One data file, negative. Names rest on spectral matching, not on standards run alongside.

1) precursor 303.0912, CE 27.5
59.0139 (1)  79.9574 (1)  96.9601 (100) [HO4S-]  98.0247 (2)  116.0508 (1)  203.0830 (2)  285.0881 (1)  303.0911 (26) [precursor]
Annotation: Ion C13H19O6S-, likely [M-H]- of C13H20O6S; structure open. Estimated probability 0.92.

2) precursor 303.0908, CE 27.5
59.0138 (5) [C2H3O2-]  79.9572 (1)  96.9600 (100) [HO4S-]  303.0908 (26) [precursor]
Annotation: Ion C13H19O6S-, likely [M-H]- of C13H20O6S; structure open. Estimated probability 0.92.

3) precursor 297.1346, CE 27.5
59.0139 (100) [C2H3O2-]  71.0139 (61) [C3H3O2-]  73.0295 (24) [C3H5O2-]  85.0298 (21) [C4H5O2-]  89.0246 (5) [C3H5O3-]  96.9600 (16)  101.0245 (95) [C4H5O3-]  115.0402 (12) [C5H7O3-]  163.0613 (86) [C6H11O5-]  297.1350 (15) [precursor]
Annotation: Ion C15H21O6-, likely [M-H]- of C15H22O6; structure open. Estimated probability 0.98.

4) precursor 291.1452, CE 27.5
59.0139 (100) [C2H3O2-]  71.0138 (8) [C3H3O2-]  73.0294 (3)  83.0139 (3)  85.0295 (6) [C4H5O2-]  101.0243 (10) [C4H5O3-]  113.0245 (3)  125.0969 (2)  161.0459 (3)  249.1342 (10) [C11H21O6- loss of C2H2O]
Annotation: Composition C13H23O7-; not identified further. Class: Fatty Acyls. Estimated probability 1.00.

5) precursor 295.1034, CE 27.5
58.0059 (4)  59.0138 (100) [C2H3O2-]  71.0138 (40) [C3H3O2-]  85.0295 (10) [C4H5O2-]  89.0243 (43) [C3H5O3-]  101.0244 (23) [C4H5O3-]  113.0245 (13) [C5H5O3-]  115.0038 (4) [C4H3O4-]  119.0349 (17) [C4H7O4-]  295.1034 (92) [precursor]
Annotation: Ion C11H19O9-, likely [M-H]- of C11H20O9; structure open. Estimated probability 0.99.

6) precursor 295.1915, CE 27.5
59.0139 (9) [C2H3O2-]  111.0453 (2) [C6H7O2-]  137.0970 (1)  195.1391 (1)  207.1760 (2) [C14H23O- loss of C3H4O3]  233.1907 (1)  251.1656 (3) [C15H23O3- loss of C2H4O]  251.2017 (47) [C16H27O2- loss of CO2]  277.1813 (12) [C17H25O3- loss of H2O]  295.1917 (100) [precursor]
Annotation: Ion C17H27O4-, likely [M-H]- of C17H28O4; structure open. Estimated probability 0.97.

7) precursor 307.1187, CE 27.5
59.0139 (14) [C2H3O2-]  117.0345 (9) [C8H5O-]  131.0713 (18) [C6H11O3-]  132.0218 (9)  133.0294 (9) [C8H5O2-]  134.0373 (100) [C8H6O2-•]  160.0166 (47)  175.0400 (73) [C10H7O3-]  193.0506 (52) [C10H9O4-]  307.1193 (20) [precursor]
Annotation: Ion C16H19O6-, likely [M-H]- of C16H20O6; structure open. Class: Cinnamic acids and derivatives. Estimated probability 0.99.

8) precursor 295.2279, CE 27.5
59.0139 (3)  83.0498 (1)  127.1130 (1) [C8H15O-]  141.1286 (9) [C9H17O-]  155.1440 (4) [C10H19O-]  211.2074 (1)  249.2222 (12) [C17H29O- loss of CH2O2]  257.2129 (1)  277.2162 (1) [C18H29O2- loss of H2O]  295.2279 (100) [precursor]
Annotation: [M-H]- of FA 18:2;O, C18H32O3; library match, given at the level the spectrum supports. Belongs to fatty acid.

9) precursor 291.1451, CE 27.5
59.0139 (20) [C2H3O2-]  85.0294 (5) [C4H5O2-]  127.1124 (4) [C8H15O-]  137.0968 (8) [C9H13O-]  153.0921 (4) [C9H13O2-]  155.1078 (70) [C9H15O2-]  171.1026 (89) [C9H15O3-]  199.0977 (19) [C10H15O4- loss of C3H8O3]  217.1082 (79) [C10H17O5- loss of C3H6O2]  291.1453 (100) [precursor]
Annotation: Composition C13H23O7-; not identified further. Class: Hydroxy acids and derivatives. Estimated probability 1.00.

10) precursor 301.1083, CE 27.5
59.0138 (3)  92.1174 (2)  133.0295 (11) [C8H5O2-]  134.0373 (100) [C8H6O2-•]  137.0244 (18) [C7H5O3-]  139.0397 (6) [C7H7O3-]  149.0608 (22) [C9H9O2-]  178.0271 (63) [C9H6O4-•]  193.0505 (96) [C10H9O4-]  301.1101 (6) [precursor]
Annotation: Ion C17H17O5-, likely [M-H]- of C17H18O5; structure open. Estimated probability 0.98.

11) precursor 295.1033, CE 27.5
59.0139 (100) [C2H3O2-]  71.0139 (49) [C3H3O2-]  85.0295 (11) [C4H5O2-]  89.0244 (46) [C3H5O3-]  101.0245 (24) [C4H5O3-]  113.0246 (17) [C5H5O3-]  115.0036 (17) [C4H3O4-]  119.0349 (19) [C4H7O4-]  133.0145 (4)  295.1035 (92) [precursor]
Annotation: Ion C11H19O9-, likely [M-H]- of C11H20O9; structure open. Estimated probability 0.99.

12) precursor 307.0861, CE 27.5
59.0139 (84) [C2H3O2-]  71.0138 (13) [C3H3O2-]  85.0294 (4)  89.0244 (8) [C3H5O3-]  96.9600 (100) [HO4S-]  101.0242 (4)  113.0246 (3)  127.0764 (5) [C7H11O2-]  227.1290 (24) [C12H19O4- loss of SO3]  307.0862 (63) [precursor]
Annotation: Ion C12H19O7S-, likely [M-H]- of C12H20O7S; structure open. Estimated probability 0.95.
Possible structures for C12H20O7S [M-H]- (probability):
11-sulfooxy-9,10-dihydrojasmonic acid, CC(CCCC1C(=O)CCC1CC(=O)O)OS(=O)(=O)O 0.16
12-sulfooxy-9,10-dihydrojasmonic acid, O=C(O)CC1CCC(=O)C1CCCCCOS(=O)(=O)O 0.06
none of these 0.78

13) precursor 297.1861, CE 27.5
59.0139 (4) [C2H3O2-]  75.0085 (1)  116.9285 (16)  121.0658 (100) [C8H9O-]  163.1128 (92) [C11H15O-]  183.0118 (4)  275.8786 (1)  297.1858 (61) [precursor]
Annotation: Ion C20H25O2-, likely [M-H]- of C20H26O2; structure open. Class: Benzene and substituted derivatives. Estimated probability 1.00.
Possible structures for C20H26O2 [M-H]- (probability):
Cc1cc(C)c(O)c(Cc2cc(C)cc(C(C)(C)C)c2O)c1 0.12
none of these 0.88

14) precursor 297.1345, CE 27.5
59.0139 (100) [C2H3O2-]  85.0295 (9) [C4H5O2-]  165.0920 (35) [C10H13O2-]  177.0923 (5) [C11H13O2-]  201.0927 (6) [C13H13O2- loss of C2H8O4]  207.1026 (17) [C12H15O3- loss of C3H6O3]  219.1024 (11) [C13H15O3- loss of C2H6O3]  234.0534 (4)  237.1134 (23) [C13H17O4- loss of C2H4O2]  297.1348 (6) [precursor]
Annotation: Composition C15H21O6-; not identified further. Estimated probability 0.99.

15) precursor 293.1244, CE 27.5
59.0139 (58) [C2H3O2-]  71.0138 (24) [C3H3O2-]  85.0296 (6) [C4H5O2-]  85.0659 (20) [C5H9O-]  89.0244 (23) [C3H5O3-]  101.0244 (16) [C4H5O3-]  113.0244 (8) [C5H5O3-]  119.0351 (7) [C4H7O4-]  131.0714 (69) [C6H11O3-]  293.1248 (100) [precursor]
Annotation: Composition C12H21O8-; not identified further. Estimated probability 1.00.

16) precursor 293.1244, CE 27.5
59.0138 (57) [C2H3O2-]  71.0138 (20) [C3H3O2-]  85.0295 (7) [C4H5O2-]  85.0659 (19) [C5H9O-]  89.0244 (20) [C3H5O3-]  101.0242 (17) [C4H5O3-]  113.0244 (10) [C5H5O3-]  119.0349 (11) [C4H7O4-]  131.0713 (65) [C6H11O3-]  293.1245 (100) [precursor]
Annotation: Composition C12H21O8-; not identified further. Estimated probability 1.00.

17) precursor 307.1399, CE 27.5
59.0139 (85) [C2H3O2-]  71.0138 (24) [C3H3O2-]  89.0244 (23) [C3H5O3-]  96.9600 (12)  98.9559 (19)  99.0815 (31) [C6H11O-]  101.0243 (14) [C4H5O3-]  127.0763 (9) [C7H11O2-]  145.0869 (74) [C7H13O3-]  307.1396 (100) [precursor]
Annotation: Composition C13H23O8-; not identified further. Class: Fatty Acyls. Estimated probability 1.00.

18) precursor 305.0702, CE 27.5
59.0139 (48) [C2H3O2-]  61.9884 (3)  74.0247 (3)  79.9572 (3)  96.9600 (100) [HO4S-]  121.0292 (3)  132.0456 (2)  209.0461 (2)  225.1132 (23) [C12H17O4- loss of SO3]  305.0706 (57) [precursor]
Annotation: Ion C12H17O7S-, likely [M-H]- of C12H18O7S; structure open. Estimated probability 1.00.
Possible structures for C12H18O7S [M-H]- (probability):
Sulfo jasmonate, O=C(O)CC1CCC(=O)C1CC=CCCOS(=O)(=O)O 0.30
CC(C=CCC1C(=O)CCC1CC(=O)O)OS(=O)(=O)O 0.07
none of these 0.63

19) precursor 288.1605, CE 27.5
108.0455 (4) [C6H6NO-]  109.0294 (4) [C6H5O2-]  134.0248 (57) [C7H4NO2-]  135.0327 (10) [C7H5NO2-•]  136.0404 (44) [C7H6NO2-]  137.0247 (2)  148.0407 (2)  149.0485 (2)  176.0351 (8) [C9H6NO3-]  288.1607 (100) [precursor]
Annotation: Ion C17H22NO3-, likely [M-H]- of C17H23NO3; structure open. Estimated probability 0.97.

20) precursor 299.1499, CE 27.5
59.0139 (17) [C2H3O2-]  65.0397 (82) [C5H5-]  81.0345 (14) [C5H5O-]  83.0502 (100) [C5H7O-]  96.9599 (8)  97.9027 (2)  127.0399 (29) [C6H7O3-]  171.1031 (23) [C9H15O3-]  255.1606 (4) [C14H23O4- loss of CO2]  299.1497 (9) [precursor]
Annotation: Composition C15H23O6-; not identified further. Estimated probability 0.97.

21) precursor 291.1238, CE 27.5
95.0501 (3)  105.0343 (14) [C7H5O-]  133.0293 (100) [C8H5O2-]  134.0372 (6)  148.0527 (6)  160.0161 (5)  161.0243 (5) [C9H5O3-]  177.0190 (15) [C9H5O4-]  276.1000 (66) [C15H16O5-•]  291.1238 (57) [precursor]
Annotation: Ion C16H19O5-, likely [M-H]- of C16H20O5; structure open. Class: Cinnamic acids and derivatives. Estimated probability 0.99.

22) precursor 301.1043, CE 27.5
59.0139 (100) [C2H3O2-]  95.0139 (1)  116.9286 (1)  123.0090 (7)  125.0358 (3)  138.0322 (5)  139.0399 (1)  151.0519 (4)  241.0831 (86) [C10H13N2O5- loss of C2H4O2]  242.0856 (1)
Annotation: Composition C12H17N2O7-; not identified further. Class: Pyrimidine nucleosides. Estimated probability 1.00.

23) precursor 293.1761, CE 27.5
59.0139 (8) [C2H3O2-]  112.9856 (5)  121.0295 (9) [C7H5O2-]  221.1549 (6) [C14H21O2- loss of C3H4O2]  223.1703 (16) [C14H23O2- loss of C3H2O2]  235.1689 (5)  249.1859 (20) [C16H25O2- loss of CO2]  275.1653 (23) [C17H23O3- loss of H2O]  275.2019 (19)  293.1760 (100) [precursor]
Annotation: Composition C17H25O4-; not identified further. Estimated probability 1.00.

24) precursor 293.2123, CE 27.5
59.0139 (1) [C2H3O2-]  92.1240 (1)  179.1441 (1) [C12H19O-]  195.1391 (13) [C12H19O2- loss of C6H10O]  196.1469 (1)  223.1343 (11) [C13H19O3- loss of C5H10]  228.1363 (1)  256.1317 (5)  275.2019 (11) [C18H27O2- loss of H2O]  293.2125 (100) [precursor]
Annotation: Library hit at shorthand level: FA 18:3;O | C18H30O3 | [M-H]-. The places of the oxygens and of any double bond are not determined. (fatty acid).

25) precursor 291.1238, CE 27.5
59.0138 (14) [C2H3O2-]  105.0345 (15) [C7H5O-]  121.0293 (3)  133.0294 (100) [C8H5O2-]  134.0376 (4)  148.0536 (5)  160.0164 (3)  177.0196 (14) [C9H5O4-]  276.1005 (65) [C15H16O5-•]  291.1239 (70) [precursor]
Annotation: Ion C16H19O5-, likely [M-H]- of C16H20O5; structure open. Class: Cinnamic acids and derivatives. Estimated probability 0.99.

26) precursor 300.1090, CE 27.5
59.0139 (6) [C2H3O2-]  93.0344 (1)  123.0325 (13) [C6H5NO2-•]  137.0245 (4)  137.0483 (1)  138.0560 (100) [C7H8NO2-]  180.0668 (3)  218.0067 (3)  300.1100 (6) [precursor]
Annotation: Ion C13H18NO7-, likely [M-H]- of C13H19NO7; structure open. Estimated probability 0.99.
Possible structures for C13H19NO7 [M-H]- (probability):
CCC1=C(C)C(=O)N(C2OC(CO)C(O)C(O)C2O)C1=O 0.33
none of these 0.67

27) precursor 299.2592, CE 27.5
225.2231 (1)  251.2379 (4) [C17H31O- loss of CH4O2]  253.2538 (78) [C17H33O- loss of CH2O2]  281.2486 (2)  299.2593 (100) [precursor]
Annotation: Composition C18H35O3-; not identified further. Class: Fatty Acyls. Estimated probability 1.00.

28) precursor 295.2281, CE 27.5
59.0138 (1) [C2H3O2-]  125.0971 (2)  155.1439 (1)  171.1028 (42) [C9H15O3-]  183.1030 (2)  195.1393 (5)  248.8232 (1)  277.1939 (1)  277.2172 (57) [C18H29O2- loss of H2O]  295.2279 (100) [precursor]
Annotation: [M-H]- of FA 18:2;O, C18H32O3; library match, given at the level the spectrum supports. Compound class: fatty acid.

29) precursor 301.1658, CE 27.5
59.0139 (100) [C2H3O2-]  61.9883 (9)  73.0295 (2)  113.0609 (2)  137.0974 (3)  153.1290 (2)  197.1185 (3)  211.1341 (5) [C12H19O3- loss of C3H6O3]  221.0830 (2)  241.1447 (33) [C13H21O4- loss of C2H4O2]
Annotation: Composition C15H25O6-; not identified further. Estimated probability 1.00.

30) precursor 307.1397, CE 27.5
59.0138 (54) [C2H3O2-]  71.0137 (22) [C3H3O2-]  89.0243 (20) [C3H5O3-]  99.0814 (23) [C6H11O-]  101.0243 (13) [C4H5O3-]  113.0242 (10) [C5H5O3-]  119.0349 (8) [C4H7O4-]  127.0763 (6) [C7H11O2-]  145.0870 (70) [C7H13O3-]  307.1399 (100) [precursor]
Annotation: Ion C13H23O8-, likely [M-H]- of C13H24O8; structure open. Class: Fatty Acyls. Estimated probability 0.99.

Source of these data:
Species named by the depositors: Triticum aestivum
Acquired on: Q Exactive
Dataset: Reference metabolome of Triticum aestivum, several tissues, redundant spectra removed
